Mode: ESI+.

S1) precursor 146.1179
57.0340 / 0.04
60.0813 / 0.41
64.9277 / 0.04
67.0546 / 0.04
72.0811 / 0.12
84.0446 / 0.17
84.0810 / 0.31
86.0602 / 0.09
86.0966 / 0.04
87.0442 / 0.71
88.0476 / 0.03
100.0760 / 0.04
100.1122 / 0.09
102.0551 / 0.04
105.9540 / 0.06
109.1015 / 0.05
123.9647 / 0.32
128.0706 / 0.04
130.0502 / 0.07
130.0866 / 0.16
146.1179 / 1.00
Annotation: The ion is C7H16NO2+. RT = 0.6 min.
Fragment ions: 146.1179 C7H16NO2+ precursor; 130.0866 C6H12NO2+ (CH4 lost); 102.0551 C4H8NO2+ (C3H8 lost); 100.1122 C6H14N+ (CH2O2 lost); 100.0760 C5H10NO+ (C2H6O lost); 87.0442 C4H7O2+ (C3H9N lost); 86.0966 C5H12N+ (C2H4O2 lost); 86.0602 C4H8NO+ (C3H8O lost); 84.0810 C5H10N+ (C2H6O2 lost); 84.0446 C4H6NO+ (C3H10O lost); 72.0811 C4H10N+ (C3H6O2 lost); 67.0546 C5H7+ (C2H9NO2 lost); 60.0813 C3H10N+ (C4H6O2 lost); 57.0340 C3H5O+ (C4H11NO lost)

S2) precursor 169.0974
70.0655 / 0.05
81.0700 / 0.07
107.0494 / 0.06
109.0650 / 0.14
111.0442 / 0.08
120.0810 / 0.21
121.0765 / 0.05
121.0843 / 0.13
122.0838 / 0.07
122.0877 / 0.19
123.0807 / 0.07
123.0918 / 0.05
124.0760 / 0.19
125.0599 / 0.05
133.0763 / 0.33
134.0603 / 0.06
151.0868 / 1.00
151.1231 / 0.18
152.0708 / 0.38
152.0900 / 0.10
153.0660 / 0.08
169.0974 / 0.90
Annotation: The ion is C8H13N2O2+. RT = 0.5 min.
Fragment ions: 169.0974 C8H13N2O2+ precursor; 153.0660 C7H9N2O2+ (CH4 lost); 152.0708 C8H10NO2+ (NH3 lost); 151.0868 C8H11N2O+ (H2O lost); 134.0603 C8H8NO+ (H2O + NH3 lost); 133.0763 C8H9N2+ (2 H2O lost); 125.0599 C7H9O2+ (CH4N2 lost); 124.0760 C7H10NO+ (CH3NO lost); 121.0765 C7H9N2+ (CH4O2 lost); 111.0442 C6H7O2+ (C2H6N2 lost); 109.0650 C7H9O+ (CH4N2O lost); 107.0494 C7H7O+ (CH6N2O lost); 81.0700 C6H9+ (C2H4N2O2 lost); 70.0655 C4H8N+ (C4H5NO2 lost)

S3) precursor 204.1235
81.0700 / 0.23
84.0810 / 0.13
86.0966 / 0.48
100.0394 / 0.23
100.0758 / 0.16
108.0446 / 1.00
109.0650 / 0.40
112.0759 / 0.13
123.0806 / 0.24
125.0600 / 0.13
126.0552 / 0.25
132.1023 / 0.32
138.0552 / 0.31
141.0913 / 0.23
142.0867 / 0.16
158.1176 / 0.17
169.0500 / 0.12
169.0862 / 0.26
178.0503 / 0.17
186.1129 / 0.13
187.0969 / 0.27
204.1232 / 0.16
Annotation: The ion is C9H18NO4+. RT = 0.7 min.
Fragment ions: 204.1232 C9H18NO4+ precursor; 187.0969 C9H15O4+ (NH3 lost); 186.1129 C9H16NO3+ (H2O lost); 169.0862 C9H13O3+ (H2O + NH3 lost); 158.1176 C8H16NO2+ (CH2O2 lost); 142.0867 C7H12NO2+ (C2H6O2 lost); 141.0913 C8H13O2+ (CH5NO2 lost); 138.0552 C7H8NO2+ (C2H10O2 lost); 132.1023 C6H14NO2+ (C3H4O2 lost); 126.0552 C6H8NO2+ (C3H10O2 lost); 125.0600 C7H9O2+ (C2H9NO2 lost); 123.0806 C8H11O+ (CH7NO3 lost); 112.0759 C6H10NO+ (C3H8O3 lost); 109.0650 C7H9O+ (C2H9NO3 lost); 108.0446 C6H6NO+ (C3H12O3 lost); 100.0758 C5H10NO+ (C4H8O3 lost); 100.0394 C4H6NO2+ (C5H12O2 lost); 86.0966 C5H12N+ (C4H6O4 lost); 84.0810 C5H10N+ (C4H8O4 lost); 81.0700 C6H9+ (C3H9NO4 lost)

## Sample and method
Organism: Homo sapiens
Mass spectrometer: Q Exactive
Study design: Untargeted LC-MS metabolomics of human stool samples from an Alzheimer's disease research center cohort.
Material: stool
Data set: U19 Stanford ADRC Samples
MassIVE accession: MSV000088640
